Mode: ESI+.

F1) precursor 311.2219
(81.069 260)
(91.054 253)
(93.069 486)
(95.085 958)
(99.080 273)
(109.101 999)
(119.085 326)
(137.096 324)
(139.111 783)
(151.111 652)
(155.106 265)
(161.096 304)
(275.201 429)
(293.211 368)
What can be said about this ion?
The ion is C18H31O4+. tR 776 s.
Annotated peaks: 293.211 = C18H29O3+ (H2O lost); 275.201 = C18H27O2+ (2 H2O lost); 161.096 = C11H13O+; 155.106 = C9H15O2+; 151.111 = C10H15O+; 139.111 = C9H15O+; 137.096 = C9H13O+; 119.085 = C9H11+; 109.101 = C8H13+; 99.080 = C6H11O+; 95.085 = C7H11+; 93.069 = C7H9+; 91.054 = C7H7+; 81.069 = C6H9+

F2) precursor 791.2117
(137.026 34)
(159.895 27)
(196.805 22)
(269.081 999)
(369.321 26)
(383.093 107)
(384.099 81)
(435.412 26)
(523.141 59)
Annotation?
Unknown. tR 774 s.

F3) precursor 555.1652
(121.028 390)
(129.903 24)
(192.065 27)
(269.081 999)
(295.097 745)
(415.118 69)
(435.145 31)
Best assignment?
Unknown. tR 778 s.

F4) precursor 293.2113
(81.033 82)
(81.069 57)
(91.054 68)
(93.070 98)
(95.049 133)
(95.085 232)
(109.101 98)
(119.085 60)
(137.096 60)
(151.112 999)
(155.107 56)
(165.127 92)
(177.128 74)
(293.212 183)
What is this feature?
The ion is C18H29O3+. tR 779 s.
Annotated peaks: 293.212 = C18H29O3+ precursor; 177.128 = C12H17O+; 165.127 = C11H17O+; 155.107 = C9H15O2+; 151.112 = C10H15O+; 137.096 = C9H13O+; 119.085 = C9H11+; 109.101 = C8H13+; 95.085 = C7H11+; 95.049 = C6H7O+; 93.070 = C7H9+; 91.054 = C7H7+; 81.069 = C6H9+; 81.033 = C5H5O+

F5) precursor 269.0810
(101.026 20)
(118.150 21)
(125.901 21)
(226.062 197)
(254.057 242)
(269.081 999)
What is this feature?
C16H13O4+; most likely C16H12O4 as [M+H]+. No structure assigned. Likely class: Flavonoids. tR 749 s.
Annotated peaks: 269.081 = C16H13O4+ precursor; 254.057 = C15H10O4+•; 226.062 = C14H10O3+•
Possible structures for C16H12O4 [M+H]+ (probability): Tectochrysin, COc1cc(O)c2c(=O)cc(-c3ccccc3)oc2c1 (0.15); Trigraecum, COc1cc2c(=O)cc(-c3ccccc3)oc2cc1O (0.04); not listed (0.81)

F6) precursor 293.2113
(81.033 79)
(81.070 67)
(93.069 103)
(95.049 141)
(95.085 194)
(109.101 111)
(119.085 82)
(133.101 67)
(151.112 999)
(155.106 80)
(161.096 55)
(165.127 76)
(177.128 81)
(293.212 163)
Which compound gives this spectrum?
The ion is C18H29O3+. tR 776 s.
Annotated peaks: 293.212 = C18H29O3+ precursor; 177.128 = C12H17O+; 165.127 = C11H17O+; 161.096 = C11H13O+; 155.106 = C9H15O2+; 151.112 = C10H15O+; 133.101 = C10H13+; 119.085 = C9H11+; 109.101 = C8H13+; 95.085 = C7H11+; 95.049 = C6H7O+; 93.069 = C7H9+; 81.070 = C6H9+; 81.033 = C5H5O+

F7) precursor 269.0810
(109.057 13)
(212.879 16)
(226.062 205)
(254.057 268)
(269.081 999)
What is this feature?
C16H13O4+; most likely C16H12O4 as [M+H]+. No structure assigned. Likely class: Flavonoids. tR 768 s.
Annotated peaks: 269.081 = C16H13O4+ precursor; 254.057 = C15H10O4+•; 226.062 = C14H10O3+•
Possible structures for C16H12O4 [M+H]+ (probability): Tectochrysin, COc1cc(O)c2c(=O)cc(-c3ccccc3)oc2c1 (0.12); Trigraecum, COc1cc2c(=O)cc(-c3ccccc3)oc2cc1O (0.04); 2-(5-hydroxy-2-methoxyphenyl)chromen-4-one, COc1ccc(O)cc1-c1cc(=O)c2ccccc2o1 (0.04); not listed (0.80)

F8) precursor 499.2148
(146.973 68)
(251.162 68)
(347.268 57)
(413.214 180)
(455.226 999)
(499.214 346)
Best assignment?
No confident match or formula. tR 720 s.

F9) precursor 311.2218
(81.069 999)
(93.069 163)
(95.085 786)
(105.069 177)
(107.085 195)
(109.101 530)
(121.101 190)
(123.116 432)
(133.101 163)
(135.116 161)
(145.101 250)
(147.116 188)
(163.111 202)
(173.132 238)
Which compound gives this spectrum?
The ion is C18H31O4+. tR 786 s.
Annotated peaks: 163.111 = C11H15O+; 147.116 = C11H15+; 145.101 = C11H13+; 135.116 = C10H15+; 133.101 = C10H13+; 123.116 = C9H15+; 121.101 = C9H13+; 109.101 = C8H13+; 107.085 = C8H11+; 105.069 = C8H9+; 95.085 = C7H11+; 93.069 = C7H9+; 81.069 = C6H9+

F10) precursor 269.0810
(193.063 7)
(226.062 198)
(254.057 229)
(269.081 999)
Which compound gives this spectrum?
C16H13O4+; most likely C16H12O4 as [M+H]+. No structure assigned. tR 726 s.
Annotated peaks: 269.081 = C16H13O4+ precursor; 254.057 = C15H10O4+•; 226.062 = C14H10O3+•
Possible structures (probability): Tectochrysin, COc1cc(O)c2c(=O)cc(-c3ccccc3)oc2c1 as [M+H]+ (0.27); isosakuranetin, COc1ccc(C2CC(=O)c3c(O)cc(O)cc3O2)cc1 as [M+H-H2O]+ (0.03); not listed (0.70)

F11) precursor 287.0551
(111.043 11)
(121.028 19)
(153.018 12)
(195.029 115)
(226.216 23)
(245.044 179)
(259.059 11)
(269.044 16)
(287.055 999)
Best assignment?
The ion is C15H11O6+. tR 717 s.
Annotated peaks: 287.055 = C15H11O6+ precursor; 269.044 = C15H9O5+ (H2O lost); 259.059 = C14H11O5+ (CO lost); 245.044 = C13H9O5+ (C2H2O lost); 195.029 = C9H7O5+ (C6H4O lost); 153.018 = C7H5O4+; 121.028 = C7H5O2+

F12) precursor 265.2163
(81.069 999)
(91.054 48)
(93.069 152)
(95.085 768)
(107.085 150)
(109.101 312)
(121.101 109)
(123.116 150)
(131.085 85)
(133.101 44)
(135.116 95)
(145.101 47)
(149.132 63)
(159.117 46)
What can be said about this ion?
The ion is C17H29O2+. tR 786 s.
Annotated peaks: 149.132 = C11H17+; 145.101 = C11H13+; 135.116 = C10H15+; 133.101 = C10H13+; 131.085 = C10H11+; 123.116 = C9H15+; 121.101 = C9H13+; 109.101 = C8H13+; 107.085 = C8H11+; 95.085 = C7H11+; 93.069 = C7H9+; 91.054 = C7H7+; 81.069 = C6H9+

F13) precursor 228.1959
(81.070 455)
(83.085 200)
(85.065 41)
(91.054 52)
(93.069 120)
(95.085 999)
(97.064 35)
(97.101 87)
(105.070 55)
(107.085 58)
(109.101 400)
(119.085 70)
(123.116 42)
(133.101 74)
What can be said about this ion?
The ion is C13H26NO2+. tR 783 s.
Annotated peaks: 133.101 = C10H13+ (C3H13NO2 lost); 123.116 = C9H15+; 119.085 = C9H11+; 109.101 = C8H13+; 107.085 = C8H11+; 105.070 = C8H9+; 97.101 = C7H13+; 95.085 = C7H11+; 93.069 = C7H9+; 91.054 = C7H7+; 85.065 = C5H9O+; 83.085 = C6H11+; 81.070 = C6H9+

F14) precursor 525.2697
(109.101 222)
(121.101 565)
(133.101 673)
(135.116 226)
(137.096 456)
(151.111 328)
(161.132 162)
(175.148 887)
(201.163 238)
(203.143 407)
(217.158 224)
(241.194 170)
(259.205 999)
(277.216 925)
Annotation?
The ion is C27H41O10+. tR 720 s.
Annotated peaks: 277.216 = C18H29O2+; 259.205 = C18H27O+; 241.194 = C18H25+; 217.158 = C15H21O+; 203.143 = C14H19O+; 201.163 = C15H21+; 175.148 = C13H19+; 161.132 = C12H17+; 151.111 = C10H15O+; 137.096 = C9H13O+; 135.116 = C10H15+; 133.101 = C10H13+; 121.101 = C9H13+; 109.101 = C8H13+

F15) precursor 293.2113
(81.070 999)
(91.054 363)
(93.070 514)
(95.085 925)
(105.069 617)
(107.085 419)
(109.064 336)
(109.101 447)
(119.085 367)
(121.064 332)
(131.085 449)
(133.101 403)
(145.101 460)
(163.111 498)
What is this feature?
The ion is C18H29O3+. tR 786 s.
Annotated peaks: 163.111 = C11H15O+; 145.101 = C11H13+; 133.101 = C10H13+; 131.085 = C10H11+; 121.064 = C8H9O+; 119.085 = C9H11+; 109.101 = C8H13+; 109.064 = C7H9O+; 107.085 = C8H11+; 105.069 = C8H9+; 95.085 = C7H11+; 93.070 = C7H9+; 91.054 = C7H7+; 81.070 = C6H9+

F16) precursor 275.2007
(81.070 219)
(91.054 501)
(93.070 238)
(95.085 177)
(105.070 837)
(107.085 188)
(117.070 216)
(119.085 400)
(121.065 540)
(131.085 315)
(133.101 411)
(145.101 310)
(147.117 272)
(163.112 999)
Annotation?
The ion is C18H27O2+. tR 786 s.
Annotated peaks: 163.112 = C11H15O+; 147.117 = C11H15+; 145.101 = C11H13+; 133.101 = C10H13+; 131.085 = C10H11+; 121.065 = C8H9O+; 119.085 = C9H11+; 117.070 = C9H9+; 107.085 = C8H11+; 105.070 = C8H9+; 95.085 = C7H11+; 93.070 = C7H9+; 91.054 = C7H7+; 81.070 = C6H9+

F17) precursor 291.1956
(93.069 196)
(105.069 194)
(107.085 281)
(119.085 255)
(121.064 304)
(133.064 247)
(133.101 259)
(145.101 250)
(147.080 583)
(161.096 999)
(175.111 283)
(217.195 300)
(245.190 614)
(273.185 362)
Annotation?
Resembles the [M+H-H2O]+ spectrum of 7-hydroxy-1,4a-dimethyl-9-oxo-7-propan-2-yl-2,3,4,4b,5,6,10,10a-octahydrophenanthrene-1-carboxylic acid (CC(C)C1(O)C=C2C(=O)CC3C(C)(C(=O)O)CCCC3(C)C2CC1, m/z 317.2111); the precursor differs by -C2H2. (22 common, 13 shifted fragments) Ion formula C18H27O3+. The scaffold is a hypothesis. tR 783 s.
Annotated peaks: 273.185 = C18H25O2+ (H2O lost); 245.190 = C17H25O+ (CH2O2 lost); 217.195 = C16H25+ (C2H2O3 lost); 175.111 = C12H15O+; 161.096 = C11H13O+; 147.080 = C10H11O+; 145.101 = C11H13+; 133.101 = C10H13+; 133.064 = C9H9O+; 121.064 = C8H9O+; 119.085 = C9H11+; 107.085 = C8H11+; 105.069 = C8H9+; 93.069 = C7H9+

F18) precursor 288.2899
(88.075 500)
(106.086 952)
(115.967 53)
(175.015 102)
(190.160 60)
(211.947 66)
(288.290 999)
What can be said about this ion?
The ion is C17H38NO2+. tR 751 s.
Annotated peaks: 288.290 = C17H38NO2+ precursor; 106.086 = C4H12NO2+; 88.075 = C4H10NO+
Possible structures for C17H34O2 [M+NH4]+ (probability): Methyl hexadecanoate, CCCCCCCCCCCCCCCC(=O)OC (0.30); FA 17:0, CCCCCCCCCCCCCCCCC(=O)O (0.11); not listed (0.59)

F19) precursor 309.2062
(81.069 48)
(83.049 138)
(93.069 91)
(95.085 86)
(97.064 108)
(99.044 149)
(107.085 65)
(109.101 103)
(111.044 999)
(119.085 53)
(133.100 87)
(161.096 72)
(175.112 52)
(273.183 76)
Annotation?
The ion is C18H29O4+. tR 750 s.
Annotated peaks: 273.183 = C18H25O2+ (2 H2O lost); 175.112 = C12H15O+; 161.096 = C11H13O+; 133.100 = C10H13+; 119.085 = C9H11+; 111.044 = C6H7O2+; 109.101 = C8H13+; 107.085 = C8H11+; 99.044 = C5H7O2+; 97.064 = C6H9O+; 95.085 = C7H11+; 93.069 = C7H9+; 83.049 = C5H7O+; 81.069 = C6H9+

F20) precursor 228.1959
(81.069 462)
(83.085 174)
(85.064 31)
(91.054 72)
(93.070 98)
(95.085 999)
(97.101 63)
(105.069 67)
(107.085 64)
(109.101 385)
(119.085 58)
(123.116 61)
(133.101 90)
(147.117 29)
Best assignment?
The ion is C13H26NO2+. tR 778 s.
Annotated peaks: 133.101 = C10H13+ (C3H13NO2 lost); 123.116 = C9H15+; 119.085 = C9H11+; 109.101 = C8H13+; 107.085 = C8H11+; 105.069 = C8H9+; 97.101 = C7H13+; 95.085 = C7H11+; 93.070 = C7H9+; 91.054 = C7H7+; 83.085 = C6H11+; 81.069 = C6H9+

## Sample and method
Species: Sorghum bicolor
MS platform: Orbitrap Fusion
Sample: strain: accession PI56; method: HSS T3 reversed-phase LC, positive ESI, Orbitrap Fusion; material: root
Data set: Sorghum Root Metabolomics
Tags: Sorghum, root, plant
